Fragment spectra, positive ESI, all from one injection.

{"Id": "S1", "PrecursorMz": 441.1500, "ChargeState": "1+", "ions": [[61.040, 6], [70.066, 16, "C4H8N+"], [83.061, 15, "C4H7N2+"], [84.044, 100, "C4H6NO+"], [85.029, 14, "C4H5O2+"], [91.054, 36, "C7H7+"], [101.071, 4, "C4H9N2O+"], [114.066, 28], [129.065, 41, "C5H9N2O2+"], [130.050, 85, "C5H8NO3+"], [136.076, 86, "C8H10NO+"], [137.079, 6], [141.018, 26, "C6H5O4+"], [144.081, 6, "C10H10N+"], [196.060, 7, "C9H10NO4+"], [211.081, 4, "C7H15O7+"], [213.123, 7, "C10H17N2O3+"], [215.022, 4], [219.113, 12, "C12H15N2O2+"], [247.107, 33, "C13H15N2O3+"], [248.091, 5, "C13H14NO4+"], [255.114, 4], [264.142, 5], [270.060, 5, "C11H12NO7+"], [287.087, 15, "C11H15N2O7+"], [288.071, 84, "C11H14NO8+"]]}
Interpretation: Likely formula C19H24N2O10 ([M+H]+, ion C19H25N2O10+). Estimated probability 0.97. RT = 1.2 min.
Structure candidates for C19H24N2O10 [M+H]+, most likely first: NC(=O)CCC(NC(=O)Cc1ccccc1)C(=O)OC1OC(C(=O)O)C(O)C(O)C1O (in silico): 0.10; none of these: 0.90

{"Id": "S2", "PrecursorMz": 132.0766, "ChargeState": "1+", "ions": [[72.045, 7, "C3H6NO+ loss of CH4N2O"], [72.081, 12], [86.060, 6], [87.044, 10], [90.055, 100, "C3H8NO2+ loss of CH2N2"], [114.091, 26], [132.077, 57, "C4H10N3O2+ precursor"]]}
Interpretation: Ion formula C4H10N3O2+; adduct and structure open. Likely class: Carboxylic acids and derivatives. Estimated probability 1.00. RT = 0.3 min

{"Id": "S3", "PrecursorMz": 610.2714, "ChargeState": "1+", "ions": [[70.029, 24, "C3H4NO+"], [70.065, 22, "C4H8N+"], [86.060, 9, "C4H8NO+"], [106.050, 13, "C3H8NO3+"], [120.081, 72, "C8H10N+"], [166.086, 54, "C9H12NO2+"], [235.108, 67, "C12H15N2O3+"], [281.113, 100, "C13H17N2O5+"], [282.117, 4]]}
Interpretation: Ion formula C27H40N5O11+; adduct and structure open. Estimated probability 0.92. RT = 1.1 min

{"Id": "S4", "PrecursorMz": 208.0638, "ChargeState": "1+", "ions": [[69.034, 12, "C4H5O+"], [73.011, 7, "C3H5S+"], [77.006, 4, "C2H5OS+"], [85.028, 5, "C4H5O2+"], [86.990, 5, "C3H3OS+"], [87.044, 24, "C4H7O2+"], [96.044, 4, "C5H6NO+"], [101.006, 19, "C4H5OS+"], [105.000, 8, "C3H5O2S+"], [119.016, 100, "C4H7O2S+ loss of C3H7NO2"], [126.091, 5, "C7H12NO+ loss of H2O3S"], [127.039, 4, "C6H7O3+ loss of CH7NOS"], [144.065, 6, "C6H10NO3+ loss of CH4OS"], [145.050, 4, "C6H9O4+ loss of CH5NS"], [147.055, 18], [162.056, 5], [190.062, 21], [190.108, 5], [191.037, 51, "C7H11O4S+ loss of NH3"], [208.063, 4, "C7H14NO4S+ precursor"]]}
Interpretation: Ion formula C7H14NO4S+; adduct and structure open. Estimated probability 1.00. RT = 0.4 min

{"Id": "S5", "PrecursorMz": 353.1707, "ChargeState": "1+", "ions": [[60.081, 5, "C3H10N+"], [81.070, 2, "C6H9+"], [85.028, 4, "C4H5O2+"], [95.085, 5, "C7H11+"], [116.070, 3, "C5H10NO2+"], [120.081, 7, "C8H10N+"], [123.080, 3, "C8H11O+"], [141.091, 7, "C8H13O2+"], [144.102, 2, "C7H14NO2+"], [151.039, 51, "C8H7O3+"], [159.103, 4], [161.092, 2, "C6H13N2O3+"], [166.086, 4, "C9H12NO2+"], [175.078, 5], [183.047, 4], [201.102, 20, "C12H13N2O+"], [219.113, 9, "C12H15N2O2+"], [335.159, 10, "C17H23N2O5+ loss of H2O"], [336.156, 2], [353.171, 100, "C17H25N2O6+ precursor"]]}
Interpretation: Ion C17H25N2O6+; neutral C17H24N2O6, RDBE 7; structure open. RT = 2.0 min

{"Id": "S6", "PrecursorMz": 115.0753, "ChargeState": "1+", "ions": [[55.055, 5, "C4H7+ loss of C2H4O2"], [69.070, 100, "C5H9+ loss of CH2O2"], [70.065, 6], [73.029, 11, "C3H5O2+ loss of C3H6"], [73.065, 16, "C4H9O+ loss of C2H2O"], [86.071, 10], [97.065, 6, "C6H9O+ loss of H2O"]]}
Interpretation: Ion formula C6H11O2+; adduct and structure open. Likely class: Lactones. Possibly formed in the source. Estimated probability 1.00. RT = 1.9 min

{"Id": "S7", "PrecursorMz": 200.0916, "ChargeState": "1+", "ions": [[69.034, 5, "C4H5O+"], [84.044, 8, "C4H6NO+"], [93.070, 4, "C7H9+"], [100.039, 4, "C4H6NO2+"], [114.066, 6], [121.076, 4], [126.055, 100, "C6H8NO2+ loss of C3H6O2"], [126.091, 5, "C7H12NO+ loss of C2H2O3"], [127.039, 8, "C6H7O3+ loss of C3H7NO"], [135.080, 4], [135.091, 4], [141.012, 27], [153.139, 15], [154.086, 15, "C8H12NO2+ loss of CH2O2"], [154.123, 9], [156.064, 14], [163.086, 8], [164.071, 15, "C9H10NO2+ loss of 2 H2O"], [169.007, 8], [171.088, 41], [172.091, 4], [181.072, 5], [181.097, 7], [182.081, 6, "C9H12NO3+ loss of H2O"], [200.092, 6, "C9H14NO4+ precursor"]]}
Interpretation: Ion formula C9H14NO4+; adduct and structure open. Estimated probability 0.99. RT = 0.8 min

{"Id": "S8", "PrecursorMz": 167.0814, "ChargeState": "1+", "ions": [[79.054, 4, "C6H7+ loss of C2H4N2O2"], [80.050, 13, "C5H6N+ loss of C3H5NO2"], [84.960, 5], [85.065, 4, "C5H9O+ loss of C3H2N2O"], [93.070, 5, "C7H9+ loss of CH2N2O2"], [107.085, 12], [114.066, 4], [120.081, 13], [121.028, 7, "C7H5O2+ loss of CH6N2"], [121.076, 21, "C7H9N2+ loss of CH2O2"], [121.101, 6], [123.092, 22, "C7H11N2+ loss of CO2"], [124.050, 35], [139.087, 100, "C7H11N2O+ loss of CO"], [142.061, 16], [149.107, 5], [167.081, 41, "C8H11N2O2+ precursor"]]}
Interpretation: Likely formula C8H10N2O2 ([M+H]+, ion C8H11N2O2+). Estimated probability 0.96. RT = 1.6 min

{"Id": "S9", "PrecursorMz": 191.0912, "ChargeState": "1+", "ions": [[55.018, 8, "C3H3O+"], [61.040, 11], [69.070, 43, "C5H9+"], [75.026, 35], [76.022, 17], [76.039, 49], [81.070, 19, "C6H9+"], [93.070, 6, "C7H9+ loss of CH6O5"], [97.065, 20, "C6H9O+ loss of C2H6O4"], [109.065, 37, "C7H9O+ loss of CH6O4"], [111.044, 14, "C6H7O2+ loss of C2H8O3"], [112.047, 11], [127.075, 16, "C7H11O2+ loss of CH2O2 + H2O"], [129.055, 16, "C6H9O3+ loss of C2H6O2"], [130.049, 6], [130.058, 35], [131.060, 7], [132.044, 6], [137.060, 100, "C8H9O2+ loss of 3 H2O"], [138.063, 6], [144.065, 6], [145.101, 5], [146.060, 21], [148.067, 10], [149.022, 6], [155.070, 14, "C8H11O3+ loss of 2 H2O"], [172.097, 11], [173.081, 11, "C8H13O4+ loss of H2O"]]}
Interpretation: Likely formula C8H14O5 ([M+H]+, ion C8H15O5+). Estimated probability 0.92. RT = 0.8 min

{"Id": "S10", "PrecursorMz": 154.0861, "ChargeState": "1+", "ions": [[69.034, 5, "C4H5O+ loss of C4H7NO"], [71.049, 5, "C4H7O+ loss of C4H5NO"], [80.050, 8, "C5H6N+ loss of C3H6O2"], [81.070, 18, "C6H9+ loss of C2H3NO2"], [91.054, 5, "C7H7+ loss of CH5NO2"], [93.070, 9, "C7H9+ loss of CH3NO2"], [95.049, 7, "C6H7O+ loss of C2H5NO"], [98.060, 7, "C5H8NO+ loss of C3H4O"], [100.039, 14, "C4H6NO2+ loss of C4H6"], [107.085, 7], [108.044, 11, "C6H6NO+ loss of C2H6O"], [108.081, 15, "C7H10N+ loss of CH2O2"], [109.065, 15, "C7H9O+ loss of CH3NO"], [110.060, 18, "C6H8NO+ loss of C2H4O"], [111.044, 12, "C6H7O2+ loss of C2H5N"], [112.076, 7, "C6H10NO+ loss of C2H2O"], [113.964, 9], [125.071, 9], [126.055, 20, "C6H8NO2+ loss of C2H4"], [126.091, 21, "C7H12NO+ loss of CO"], [127.075, 7, "C7H11O2+ loss of HCN"], [132.044, 8], [135.091, 5], [136.039, 19], [136.076, 22, "C8H10NO+ loss of H2O"], [137.059, 11, "C8H9O2+ loss of NH3"], [137.071, 6], [154.086, 100, "C8H12NO2+ precursor"]]}
Interpretation: Tentative composition C8H12NO2+. Estimated probability 0.87. RT = 1.0 min

{"Id": "S11", "PrecursorMz": 206.0843, "ChargeState": "1+", "ions": [[61.011, 9, "C2H5S+"], [61.040, 5], [69.034, 100, "C4H5O+"], [81.034, 5, "C5H5O+"], [84.960, 8], [86.060, 85, "C4H8NO+"], [87.044, 7, "C4H7O2+"], [102.037, 4, "C4H8NS+"], [103.021, 9, "C4H7OS+"], [119.016, 11, "C4H7O2S+ loss of C4H9NO"], [120.048, 78, "C4H10NOS+ loss of C4H6O2"], [132.044, 18], [146.063, 15, "C6H12NOS+ loss of C2H4O2"], [147.047, 30, "C6H11O2S+ loss of C2H5NO"], [160.039, 21], [163.003, 11], [178.050, 29], [188.034, 8], [188.073, 17, "C8H14NO2S+ loss of H2O"]]}
Interpretation: Likely formula C8H15NO3S ([M+H]+, ion C8H16NO3S+). Estimated probability 0.96. RT = 1.4 min

{"Id": "S12", "PrecursorMz": 486.2555, "ChargeState": "1+", "ions": [[72.081, 4, "C4H10N+"], [84.044, 9, "C4H6NO+"], [84.081, 45, "C5H10N+"], [129.102, 100, "C6H13N2O+"], [132.065, 4, "C5H10NO3+"], [147.113, 5, "C6H15N2O2+"], [207.110, 5], [240.134, 4, "C11H18N3O3+"], [246.181, 7, "C11H24N3O3+"], [387.185, 5], [486.256, 26, "C21H36N5O8+ precursor"]]}
Interpretation: Ion formula C21H36N5O8+; adduct and structure open. Estimated probability 0.91. RT = 0.7 min

{"Id": "S13", "PrecursorMz": 218.0811, "ChargeState": "1+", "ions": [[61.040, 52], [69.070, 19], [72.081, 25], [81.034, 15, "C5H5O+"], [81.070, 19, "C6H9+"], [86.096, 15], [93.070, 17, "C7H9+"], [95.049, 31, "C6H7O+"], [104.034, 18, "C3H6NO3+"], [111.044, 9, "C6H7O2+"], [113.060, 24, "C6H9O2+"], [123.081, 16], [130.065, 9, "C9H8N+ loss of C3H4O3"], [143.071, 16], [144.081, 26, "C10H10N+ loss of C2H2O3"], [154.086, 9], [158.060, 9, "C10H8NO+ loss of C2H4O2"], [158.081, 10], [158.118, 9], [160.076, 60, "C10H10NO+ loss of C2H2O2"], [172.076, 45, "C11H10NO+ loss of CH2O2"], [172.097, 31], [176.071, 98, "C10H10NO2+ loss of C2H2O"], [177.967, 19], [190.086, 19, "C11H12NO2+ loss of CO"], [200.072, 34, "C12H10NO2+ loss of H2O"], [200.128, 43], [218.081, 100, "C12H12NO3+ precursor"]]}
Interpretation: Ion formula C12H12NO3+; adduct and structure open. Estimated probability 0.97. RT = 1.9 min

{"Id": "S14", "PrecursorMz": 236.1125, "ChargeState": "1+", "ions": [[70.065, 6, "C4H8N+"], [86.060, 5, "C4H8NO+"], [86.096, 33, "C5H12N+"], [97.028, 4, "C5H5O2+"], [98.060, 11, "C5H8NO+"], [104.071, 6, "C4H10NO2+"], [110.071, 10], [126.055, 35, "C6H8NO2+"], [132.987, 8], [144.065, 34, "C6H10NO3+ loss of C3H8O3"], [160.133, 60], [161.137, 10], [182.081, 20, "C9H12NO3+ loss of 3 H2O"], [200.092, 50, "C9H14NO4+ loss of 2 H2O"], [218.102, 100, "C9H16NO5+ loss of H2O"], [219.106, 5]]}
Interpretation: Likely formula C9H17NO6 ([M+H]+, ion C9H18NO6+). Estimated probability 0.98. RT = 0.3 min.
Structure candidates for C9H17NO6 [M+H]+, most likely first: CCC(=O)NC1C(O)OC(CO)C(O)C1O: 0.07; CCC(=O)NC(C=O)C(O)C(O)C(O)CO: 0.06; none of these: 0.87

{"Id": "S15", "PrecursorMz": 420.1514, "ChargeState": "1+", "ions": [[61.040, 57], [123.044, 8, "C7H7O2+"], [131.049, 6, "C9H7O+"], [137.060, 8, "C8H9O2+"], [147.044, 7, "C9H7O2+"], [149.060, 74, "C9H9O2+"], [191.070, 29, "C11H11O3+"], [209.081, 100, "C11H13O4+"], [210.085, 7], [213.123, 6]]}
Interpretation: Likely formula C17H22O11 ([M+NH4]+, ion C17H26NO11+). Estimated probability 0.95. RT = 1.1 min.
Structure candidates for C17H22O11 [M+NH4]+, most likely first: O=C(CCC(O)Cc1ccc(O)c(O)c1)OC1OC(C(=O)O)C(O)C(O)C1O: 0.18; O=C(CCC(O)Cc1cc(O)cc(O)c1)OC1OC(C(=O)O)C(O)C(O)C1O: 0.04; none of these: 0.78

{"Id": "S16", "PrecursorMz": 194.0809, "ChargeState": "1+", "ions": [[76.039, 61, "C2H6NO2+"], [91.054, 100, "C7H7+"], [92.058, 4], [120.044, 7], [135.044, 11, "C8H7O2+ loss of C2H5NO"], [138.055, 5], [139.123, 8], [149.071, 7], [194.080, 5, "C10H12NO3+ precursor"]]}
Interpretation: C10H11NO3, [M+H]+: Phenylacetylglycine or an isomer (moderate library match). O=C(O)CNC(=O)Cc1ccccc1. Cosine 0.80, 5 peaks. RT = 1.8 min

{"Id": "S17", "PrecursorMz": 439.1212, "ChargeState": "1+", "ions": [[61.040, 8], [105.033, 5, "C7H5O+"], [107.086, 10, "C8H11+"], [114.066, 4], [121.101, 11, "C9H13+"], [149.096, 13, "C10H13O+"], [167.106, 17, "C10H15O2+"], [185.117, 12, "C10H17O3+"], [190.049, 14], [192.033, 11], [210.044, 48], [211.047, 9], [228.054, 9], [236.023, 19], [254.033, 33], [263.088, 100, "C12H16NaO5+"], [264.092, 5], [309.112, 8], [327.101, 9], [397.072, 11], [398.074, 8], [439.122, 25, "C18H24NaO11+ precursor"]]}
Interpretation: Likely formula C18H24O11 ([M+Na]+, ion C18H24NaO11+). This ion alone may not settle the call. Estimated probability 0.90. RT = 1.4 min

{"Id": "S18", "PrecursorMz": 281.1127, "ChargeState": "1+", "ions": [[70.029, 28, "C3H4NO+"], [74.024, 8, "C2H4NO2+"], [84.044, 6, "C4H6NO+"], [107.049, 7, "C7H7O+"], [120.081, 100, "C8H10N+"], [121.084, 8], [129.066, 4, "C5H9N2O2+"], [130.050, 31, "C5H8NO3+"], [132.066, 5, "C5H10NO3+"], [166.086, 35, "C9H12NO2+"], [189.102, 5, "C11H13N2O+ loss of C2H4O4"], [192.149, 4], [235.108, 32, "C12H15N2O3+ loss of CH2O2"], [281.112, 9, "C13H17N2O5+ precursor"]]}
Interpretation: Ion formula C13H17N2O5+; adduct and structure open. Estimated probability 1.00. RT = 0.9 min

{"Id": "S19", "PrecursorMz": 176.1280, "ChargeState": "1+", "ions": [[70.065, 5, "C4H8N+"], [74.060, 7, "C3H8NO+"], [84.081, 11, "C5H10N+ loss of C3H8O3"], [86.096, 7, "C5H12N+ loss of C3H6O3"], [88.039, 6, "C3H6NO2+ loss of C5H12O"], [95.085, 6, "C7H11+ loss of CH7NO3"], [98.060, 9, "C5H8NO+ loss of C3H10O2"], [112.076, 6, "C6H10NO+ loss of C2H8O2"], [116.071, 13, "C5H10NO2+ loss of C3H8O"], [130.065, 12], [130.086, 11, "C6H12NO2+ loss of C2H6O"], [130.097, 4], [130.123, 100, "C7H16NO+ loss of CH2O2"], [132.044, 10], [140.070, 10], [157.076, 6], [158.060, 18], [158.081, 11], [158.117, 4, "C8H16NO2+ loss of H2O"], [159.064, 4], [176.128, 14, "C8H18NO3+ precursor"]]}
Interpretation: Likely formula C8H17NO3 ([M+H]+, ion C8H18NO3+). Estimated probability 0.99. RT = 0.4 min

{"Id": "S20", "PrecursorMz": 354.1548, "ChargeState": "1+", "ions": [[58.066, 4, "C3H8N+"], [60.081, 8, "C3H10N+"], [69.070, 7, "C5H9+"], [85.028, 7, "C4H5O2+"], [115.075, 8, "C6H11O2+"], [144.102, 6, "C7H14NO2+"], [151.039, 100, "C8H7O3+"], [152.043, 4], [175.079, 19], [241.154, 9], [336.147, 7], [354.155, 45, "C17H24NO7+ precursor"]]}
Interpretation: Ion formula C17H24NO7+; adduct and structure open. Estimated probability 0.98. RT = 2.0 min

{"Id": "S21", "PrecursorMz": 294.0999, "ChargeState": "1+", "ions": [[61.040, 5], [81.070, 11, "C6H9+"], [84.044, 9, "C4H6NO+"], [88.039, 9, "C3H6NO2+"], [93.070, 5, "C7H9+"], [100.076, 12, "C5H10NO+"], [109.065, 19, "C7H9O+"], [111.044, 5, "C6H7O2+"], [113.059, 10, "C6H9O2+"], [120.081, 10, "C8H10N+"], [122.027, 14, "C3H8NO2S+"], [127.075, 9, "C7H11O2+"], [130.050, 51, "C5H8NO3+"], [137.060, 100, "C8H9O2+"], [145.032, 9, "C6H9O2S+"], [155.070, 34, "C8H11O3+"], [164.037, 6, "C5H10NO3S+"], [169.134, 6], [173.081, 38, "C8H13O4+"], [212.074, 5, "C10H14NO2S+ loss of CH6O4"], [226.039, 9, "C6H12NO6S+ loss of C5H8"], [230.084, 8, "C10H16NO3S+ loss of CH2O2 + H2O"], [248.095, 6, "C10H18NO4S+ loss of CH2O2"], [252.017, 5], [258.079, 8, "C11H16NO4S+ loss of 2 H2O"], [270.028, 11], [277.074, 25, "C11H17O6S+ loss of NH3"], [294.101, 11, "C11H20NO6S+ precursor"]]}
Interpretation: Likely formula C11H19NO6S ([M+H]+, ion C11H20NO6S+). Estimated probability 0.95. RT = 0.8 min

{"Id": "S22", "PrecursorMz": 312.1550, "ChargeState": "1+", "ions": [[60.045, 14, "C2H6NO+"], [70.065, 5, "C4H8N+"], [84.044, 27, "C4H6NO+"], [85.028, 59, "C4H5O2+"], [86.096, 100, "C5H12N+"], [88.039, 55, "C3H6NO2+"], [100.076, 25, "C5H10NO+"], [114.066, 5, "C4H8N3O+"], [116.035, 11, "C4H6NO3+"], [129.066, 7, "C5H9N2O2+"], [130.050, 5, "C5H8NO3+"], [137.046, 7], [141.066, 8, "C6H9N2O2+"], [141.102, 26, "C7H13N2O+"], [151.039, 14, "C8H7O3+"], [169.050, 16, "C8H9O4+"], [169.097, 14, "C8H13N2O2+"], [169.134, 32, "C9H17N2O+"], [180.088, 34], [197.128, 30, "C10H17N2O2+"], [201.123, 28, "C9H17N2O3+"], [207.113, 5, "C11H15N2O2+"], [208.097, 5, "C11H14NO3+"], [224.022, 11], [225.124, 31, "C11H17N2O3+ loss of C3H5NO2"], [252.158, 9], [253.070, 17], [312.154, 53, "C14H22N3O5+ precursor"]]}
Interpretation: Tentative composition C14H22N3O5+. This ion alone may not settle the call. Estimated probability 0.75. RT = 1.1 min

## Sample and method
Species: Homo sapiens
MS platform: Q Exactive
Clinical group: no diabetes, overweight
Material: urine
Method: C18 RP-UHPLC, positive mode, Q Exactive
Project: IIN - Seed Urine Data
Keywords: Urine, Diabetes, Human
Accession: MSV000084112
